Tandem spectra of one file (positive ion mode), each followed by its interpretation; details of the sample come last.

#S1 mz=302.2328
above 60% of base peak: 302.2328 [C16H32NO4+ precursor] | 5-25%: 284.2220 [C16H30NO3+] 284.0753 266.2116 [C16H28NO2+] 266.1752 184.1329 [C10H18NO2+] 159.0918 140.0707 [C7H10NO2+] 133.0316 116.0711 [C5H10NO2+] 112.0761 [C6H10NO+] 86.0971 [C5H12N+] 84.0814 [C5H10N+] | below 5%: 98.0605 [C5H8NO+]
-> Composition C16H32NO4+; not identified further. (p = 0.95). RT 0.4 min.

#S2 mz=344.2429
above 60% of base peak: 344.2440 [C18H34NO5+ precursor] 142.1228 [C8H16NO+] | 25-60%: 326.2318 [C18H32NO4+] 308.2219 [C18H30NO3+] 214.1437 [C11H20NO3+] 158.1177 [C8H16NO2+] 133.0320 116.0709 [C5H10NO2+] 86.0970 [C5H12N+] | 5-25%: 280.1295 258.1700 [C13H24NO4+] 232.1545 [C11H22NO4+] 196.1329 [C11H18NO2+] 95.0861 [C7H11+]
-> Likely formula C18H33NO5 ([M+H]+, ion C18H34NO5+). (p = 0.70). RT 0.4 min.

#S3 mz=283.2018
above 60% of base peak: 283.2007 [C15H27N2O3+ precursor] 237.1962 [C14H25N2O+] 84.0814 [C5H10N+] 82.0658 [C5H8N+] | 25-60%: 265.1037 219.1858 [C14H23N2+] 130.0865 [C6H12NO2+] | 5-25%: 265.1915 [C15H25N2O2+] 265.1543 202.1591 [C14H20N+] 156.1380 [C9H18NO+] 154.1223 [C9H16NO+] 124.0759 [C7H10NO+] 98.0604 [C5H8NO+]
-> Composition C15H27N2O3+; not identified further. Likely class: Carboxylic acids and derivatives. (p = 0.96). RT 0.5 min.

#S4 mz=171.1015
above 60% of base peak: 97.1017 [C7H13+] | 25-60%: 142.1466 125.0963 [C8H13O+] 100.1126 83.0862 [C6H11+] | 5-25%: 148.0183 130.0084 113.1076 107.0859 [C8H11+] 93.0705 [C7H9+] 89.0715 88.9533 81.0705 [C6H9+] 79.0548 [C6H7+]
-> Composition C9H15O3+; not identified further. (p = 1.00). RT 3.3 min.

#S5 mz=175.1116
above 60% of base peak: 175.1117 [C12H15O+ precursor] | 25-60%: 157.1012 [C12H13+] | 5-25%: 152.0592 147.1166 [C11H15+] 143.0542 133.1016 131.0856 [C10H11+] 129.0700 [C10H9+] 119.0857 [C9H11+] 91.0549 [C7H7+] | below 5%: 157.0172 105.0701 [C8H9+] 97.0653 [C6H9O+] 81.0705 [C6H9+]
-> Composition C12H15O+; not identified further. May be an in-source fragment. (p = 1.00). RT 3.7 min.

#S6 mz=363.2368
above 60% of base peak: 291.1953 [C18H27O3+] 99.0809 [C6H11O+] 81.0705 [C6H9+] | 25-60%: 309.2064 [C18H29O4+] 273.1849 [C18H25O2+] 153.0913 [C9H13O2+] 137.0961 [C9H13O+] 121.1012 107.0859 [C8H11+] 95.0860 [C7H11+] 93.0705 [C7H9+] | 5-25%: 149.0964 [C10H13O+] 135.0805 [C9H11O+] 119.0857 [C9H11+]
-> Likely formula C18H34O7 ([M+H]+, ion C18H35O7+). (p = 0.97). RT 3.8 min.

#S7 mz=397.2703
above 60% of base peak: 397.2702 [C21H37N2O5+ precursor] | 25-60%: 379.2596 [C21H35N2O4+] | 5-25%: 361.2492 [C21H33N2O3+] | below 5%: 361.2053 343.2367 223.1441 [C12H19N2O2+] 222.8385 214.1267 213.1235 205.1341 177.1387 [C11H17N2+] 143.1596 127.0753 105.9623
-> Composition C21H37N2O5+; not identified further. (p = 0.93). RT 3.8 min.

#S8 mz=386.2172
above 60% of base peak: 237.1487 [C14H21O3+] | 25-60%: 155.0704 [C8H11O3+] 139.1118 [C9H15O+] 137.0599 [C8H9O2+] | 5-25%: 219.1388 [C14H19O2+] 177.1278 [C12H17O+] 167.0710 [C9H11O3+] 132.0659 [C5H10NO3+] 117.0556 [C5H9O3+] 114.0558 [C5H8NO2+] 99.0812 [C6H11O+] 99.0445 [C5H7O2+] 81.0708 [C6H9+] | below 5%: 304.1917 [C18H26NO3+]
-> Composition C19H32NO7+; not identified further. (p = 0.97). RT 3.8 min.

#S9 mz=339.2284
above 60% of base peak: 339.2281 [C18H31N2O4+ precursor] | 25-60%: 276.1959 [C17H26NO2+] | 5-25%: 321.2181 [C18H29N2O3+] 275.2119 [C17H27N2O+] 258.1852 [C17H24NO+] 210.1490 [C12H20NO2+] 84.0814 [C5H10N+] | below 5%: 316.0602 293.2222 [C17H29N2O2+] 275.1643 [C17H23O3+] 237.1599 [C13H21N2O2+] 177.0550 [C10H9O3+] 130.0863 [C6H12NO2+] 95.0861 [C7H11+]
-> Composition C18H31N2O4+; not identified further. (p = 0.99). RT 3.9 min.

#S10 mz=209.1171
above 60% of base peak: 209.1168 [C12H17O3+ precursor] 191.1067 [C12H15O2+] 163.1117 [C11H15O+] 111.0444 [C6H7O2+] | 25-60%: 181.1224 [C11H17O2+] 173.0963 [C12H13O+] 145.1010 [C11H13+] 111.0807 [C7H11O+] 93.0704 [C7H9+] 84.9602 83.0498 [C5H7O+] 81.0705 [C6H9+] | 5-25%: 149.0962 [C10H13O+] 121.1014
-> Composition C12H17O3+; not identified further. (p = 1.00). RT 3.9 min.

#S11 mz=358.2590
above 60% of base peak: 358.2589 [C19H36NO5+ precursor] | 25-60%: 322.2374 [C19H32NO3+] | 5-25%: 340.2483 [C19H34NO4+] 304.2270 [C19H30NO2+] 283.1909 [C16H27O4+] 211.1335 [C12H19O3+] 139.1115 [C9H15O+] 138.1279 [C9H16N+] 121.1018 95.0859 [C7H11+] | below 5%: 184.1337 [C10H18NO2+] 170.1177 [C9H16NO2+] 155.1069 [C9H15O2+] 154.1228 [C9H16NO+]
-> Likely formula C19H35NO5 ([M+H]+, ion C19H36NO5+). (p = 0.73). RT 4.0 min.

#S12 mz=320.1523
above 60% of base peak: 226.1438 [C12H20NO3+] 104.0533 [C4H10NS+] | 25-60%: 150.0584 [C5H12NO2S+] | 5-25%: 302.1383 272.1494 [C13H22NO5+] 195.0840 [C11H15OS+] 189.1120 [C9H17O4+] 167.0904 166.0866 [C9H12NO2+] 149.0791 148.0757 [C9H10NO+] 133.0318 [C5H9O2S+] 125.0963 [C8H13O+] 97.1015 [C7H13+]
-> Likely formula C14H25NO5S ([M+H]+, ion C14H26NO5S+). Likely class: Carboxylic acids and derivatives. (p = 1.00). RT 4.1 min.
Ranked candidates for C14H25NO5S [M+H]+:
- CSCCC(NC(=O)CCCCCCCC(=O)O)C(=O)O (in silico): 0.22
- not listed: 0.78

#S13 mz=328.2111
above 60% of base peak: 140.1071 [C8H14NO+] | 25-60%: 158.1176 [C8H16NO2+] 154.1227 [C9H16NO+] | 5-25%: 310.2021 [C17H28NO4+] 292.1918 [C17H26NO3+] 172.1333 [C9H18NO2+] 109.1018 [C8H13+] 97.1016 [C7H13+] 95.0861 [C7H11+] | below 5%: 328.2120 [C17H30NO5+ precursor] 310.2386 263.9062 125.0968 81.0709
-> Composition C17H30NO5+; not identified further. (p = 0.99). RT 4.1 min.

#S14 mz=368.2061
above 60% of base peak: 332.1854 [C19H26NO4+] | 25-60%: 368.2093 [C19H30NO6+ precursor] 350.1961 [C19H28NO5+] 314.1764 [C19H24NO3+] 210.1099 | 5-25%: 196.0946 195.1376 [C12H19O2+] 195.0998 194.0816 [C10H12NO3+] 176.0707 [C10H10NO2+] 138.0547 [C7H8NO2+] 95.0860 [C7H11+] 93.0706 [C7H9+] 81.0706 [C6H9+]
-> Likely formula C19H29NO6 ([M+H]+, ion C19H30NO6+). (p = 0.95). RT 4.1 min.

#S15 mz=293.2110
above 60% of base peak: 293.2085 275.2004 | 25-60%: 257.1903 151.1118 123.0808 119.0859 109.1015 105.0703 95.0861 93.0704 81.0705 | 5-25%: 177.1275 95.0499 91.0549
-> No annotation. RT 4.1 min.

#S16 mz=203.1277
above 60% of base peak: 139.1119 [C9H15O+] 121.1015 | 25-60%: 203.1277 [C10H19O4+ precursor] 93.0705 [C7H9+] 81.0705 [C6H9+] | 5-25%: 185.1177 149.0964 [C10H13O+] 111.1172 [C8H15+] 107.0859 [C8H11+] 97.1017 [C7H13+] 97.0654 [C6H9O+] 95.0860 [C7H11+] 83.0498 [C5H7O+] 79.0548 [C6H7+]
-> C10H18O4, [M+H]+: Sebacic acid or an isomer (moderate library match). O=C(O)CCCCCCCCC(=O)O. Class: Lipids and lipid-like molecules / Fatty Acyls. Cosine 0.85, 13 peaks. RT 4.1 min.

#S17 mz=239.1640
above 60% of base peak: 239.1635 [C14H23O3+ precursor] 221.1536 [C14H21O2+] 193.1588 [C13H21O+] | 25-60%: 113.0601 [C6H9O2+] | 5-25%: 221.1178 161.1324 [C12H17+] 137.0961 [C9H13O+] 125.0600 [C7H9O2+] 123.0805 [C8H11O+] 119.0860 [C9H11+] 109.1015 [C8H13+] 97.0655 [C6H9O+] 95.0861 [C7H11+] 87.0446 [C4H7O2+]
-> Composition C14H23O3+; not identified further. (p = 1.00). RT 4.1 min.

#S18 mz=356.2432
above 60% of base peak: 356.2427 [C19H34NO5+ precursor] 338.2326 [C19H32NO4+] 296.2221 [C17H30NO3+] | 25-60%: 184.1331 [C10H18NO2+] 130.1229 [C7H16NO+] | 5-25%: 338.1974 320.2213 [C19H30NO3+] 320.1863 314.2336 [C17H32NO4+] 278.2116 [C17H28NO2+] 254.1374 202.1442 [C10H20NO3+] 166.1222 [C10H16NO+] 95.0859 [C7H11+]
-> Composition C19H34NO5+; not identified further. (p = 0.99). RT 4.2 min.

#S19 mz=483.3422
above 60% of base peak: 483.3439 [C26H47N2O6+ precursor] 241.1183 [C11H17N2O4+] | 5-25%: 465.3329 [C26H45N2O5+] 447.3222 [C26H43N2O4+] 340.1869 293.2226 [C17H29N2O2+] 269.1133 [C12H17N2O5+] 223.1075 [C11H15N2O3+] 173.0559 [C6H9N2O4+] 155.0452 [C6H7N2O3+] 116.0709 [C5H10NO2+] | below 5%: 368.1831 365.2440 [C20H33N2O4+] 84.0450 [C4H6NO+]
-> Composition C26H47N2O6+; not identified further. (p = 0.94). RT 4.3 min.
Ranked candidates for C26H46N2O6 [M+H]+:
- COC(C(=O)NC1CCCCN(CCC2CCCCC2)C1=O)C(O)C(O)C(O)C=CC(C)(C)C (in silico): 0.11
- not listed: 0.89

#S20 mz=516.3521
above 60% of base peak: 516.3537 [C27H50NO8+ precursor] | 25-60%: 498.3448 [C27H48NO7+] | 5-25%: 342.2639 [C19H36NO4+] 306.2453 282.2065 [C16H28NO3+] 230.1387 [C11H20NO4+] 212.1284 [C11H18NO3+] 194.1182 [C11H16NO2+] 188.1285 [C9H18NO3+] 170.1180 [C9H16NO2+] 138.1281 [C9H16N+] 95.0862 [C7H11+] 81.0704 [C6H9+] | below 5%: 83.0861 [C6H11+]
-> Tentative composition C27H50NO8+. (p = 0.88). RT 4.3 min.

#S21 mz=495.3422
above 60% of base peak: 495.3455 [C27H47N2O6+ precursor] | 25-60%: 477.3340 [C27H45N2O5+] | 5-25%: 459.3223 [C27H43N2O4+] | below 5%: 365.2459 336.2188 [C19H30NO4+] 323.2337 [C18H31N2O3+] 323.1974 [C17H27N2O4+] 305.2242 293.2232 [C17H29N2O2+] 264.1973 [C16H26NO2+] 213.1245 [C10H17N2O3+] 139.0758 [C8H11O2+] 125.0966 [C8H13O+] 81.0705 [C6H9+]
-> Formula C27H46N2O6 ([M+H]+), rings plus double bonds: 6. No structure assigned. RT 4.3 min.

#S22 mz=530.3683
above 60% of base peak: 530.3701 [C28H52NO8+ precursor] | 25-60%: 342.2640 [C19H36NO4+] | 5-25%: 512.3597 [C28H50NO7+] 494.3491 [C28H48NO6+] 344.2441 [C18H34NO5+] 324.2533 [C19H34NO3+] 306.2412 244.1545 [C12H22NO4+] 226.1439 [C12H20NO3+] 210.1490 [C12H20NO2+] 208.1330 [C12H18NO2+] 192.1385 [C12H18NO+] 80.0501 [C5H6N+] | below 5%: 314.2345
-> Tentative composition C28H52NO8+. (p = 0.87). RT 4.4 min.

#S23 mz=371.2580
above 60% of base peak: 371.2581 [C24H35O3+ precursor] 353.2475 [C24H33O2+] | 25-60%: 335.2383 [C24H31O+] 95.0859 [C7H11+] | 5-25%: 211.1478 [C16H19+] 159.1168 [C12H15+] 157.1016 [C12H13+] 147.1169 [C11H15+] 133.1013 123.0807 119.0855 [C9H11+] 105.0702 [C8H9+] 93.0705 [C7H9+] 81.0705 [C6H9+]
-> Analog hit: cholic acid | CC(CCC(=O)O)C1CCC2C3C(O)CC4CC(O)CCC4(C)C3CC(O)C12C | [M+H-2H2O]+ | delta -2.0157 | -H2. That gives C24H35O3+. The scaffold is a hypothesis. RT 4.4 min.

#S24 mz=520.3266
above 60% of base peak: 362.2326 [C21H32NO4+] | 25-60%: 520.3261 [C29H46NO7+ precursor] 348.2171 [C20H30NO4+] | 5-25%: 344.2222 [C21H30NO3+] 330.2065 [C20H28NO3+] 248.1279 [C14H18NO3+] | below 5%: 502.3243 326.2113 316.2267 312.1967 302.2124 230.1173 208.1331 190.1232
-> Composition C29H46NO7+; not identified further. Another ion of the same compound would help confirm this. (p = 0.95). RT 4.4 min.

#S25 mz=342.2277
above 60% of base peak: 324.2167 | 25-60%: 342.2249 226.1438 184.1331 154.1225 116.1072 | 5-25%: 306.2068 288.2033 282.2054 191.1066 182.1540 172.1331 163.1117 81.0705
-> No annotation. RT 4.4 min.

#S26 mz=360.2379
above 60% of base peak: 342.2270 [C18H32NO5+] 324.2169 [C18H30NO4+] | 25-60%: 282.2063 [C16H28NO3+] 172.1332 [C9H18NO2+] 170.1176 [C9H16NO2+] 112.1124 [C7H14N+] | 5-25%: 264.1958 [C16H26NO2+] 190.1438 [C9H20NO3+] 155.1067 [C9H15O2+] 154.1227 [C9H16NO+] 130.1228 [C7H16NO+] 125.0963 [C8H13O+] 109.1016 [C8H13+] 95.0860 [C7H11+]
-> Likely formula C18H33NO6 ([M+H]+, ion C18H34NO6+). (p = 0.98). RT 4.5 min.

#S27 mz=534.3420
above 60% of base peak: 362.2326 [C21H32NO4+] | 5-25%: 534.3434 [C30H48NO7+ precursor] 344.2221 [C21H30NO3+] 326.2118 [C21H28NO2+] | below 5%: 376.2495 316.2267 290.2122 248.1276
-> Precursor ion composition C30H48NO7+; no structure assigned. RT 4.5 min.

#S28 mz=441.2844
above 60% of base peak: 387.2537 [C24H35O4+] 369.2427 [C24H33O3+] | 25-60%: 351.2338 [C24H31O2+] 341.2478 [C23H33O2+] 327.2318 | 5-25%: 405.2634 [C24H37O5+] 323.2369 309.2233 245.1534 227.1792 185.1323 [C14H17+] 95.0858 [C7H11+] 93.0704 [C7H9+] 81.0704 [C6H9+]
-> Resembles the [M+H]+ spectrum of 3-alpha-7-beta-12-keto (CC(CCC(=O)O)C1CCC2C3C(O)CC4CC(O)CCC4(C)C3CC(=O)C12C, m/z 407.2792); the precursor differs by +H2O2. That gives C24H40O7 ([M+H]+). The scaffold is a hypothesis. RT 4.6 min.

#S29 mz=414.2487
above 60% of base peak: 414.2482 [C21H36NO7+ precursor] 396.2381 [C21H34NO6+] 280.1905 [C16H26NO3+] | 25-60%: 378.2284 [C21H32NO5+] 253.1431 [C14H21O4+] 235.1331 [C14H19O3+] 170.1175 [C9H16NO2+] 139.1117 [C9H15O+] 137.0597 [C8H9O2+] | 5-25%: 336.2165 [C19H30NO4+] 298.2007 [C16H28NO4+] 227.1274 [C12H19O4+] 184.1333 [C10H18NO2+] 81.0705 [C6H9+]
-> Best formula C21H35NO7 as [M+H]+; not identified further. RT 4.6 min.

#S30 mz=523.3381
above 60% of base peak: 523.3354 [C28H47N2O7+ precursor] | 5-25%: 505.3279 [C28H45N2O6+] 487.3175 [C28H43N2O5+] 469.3071 [C28H41N2O4+] 452.2764 [C25H40O7+•] 337.2524 319.2417 211.1445 [C11H19N2O2+] 133.0608 [C4H9N2O3+] | below 5%: 281.2209 227.1421 209.1317 87.0556 [C3H7N2O+] 81.0704 [C6H9+]
-> Formula C28H46N2O7, ion [M+H]+. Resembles Asn-CA (CC(CCC(=O)NC(CC(N)=O)C(=O)O)C1CCC2C3C(O)CC4CC(O)CCC4(C)C3CC(O)C12C) but not peak for peak; possibly an isomer. RT 4.6 min.

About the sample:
Sample origin: Mus musculus
Mass spectrometer: Q Exactive
Study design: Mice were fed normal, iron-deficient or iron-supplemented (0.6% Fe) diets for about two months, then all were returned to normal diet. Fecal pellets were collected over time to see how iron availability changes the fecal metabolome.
Material: feces
Method: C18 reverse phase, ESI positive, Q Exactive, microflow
Health: healthy
Extract: methanol-water (4:1)
Time: day 54
Treatment: iron-supplemented diet (0.6% Fe)
Project: 09182020 Mouse diet study microflow
Accession: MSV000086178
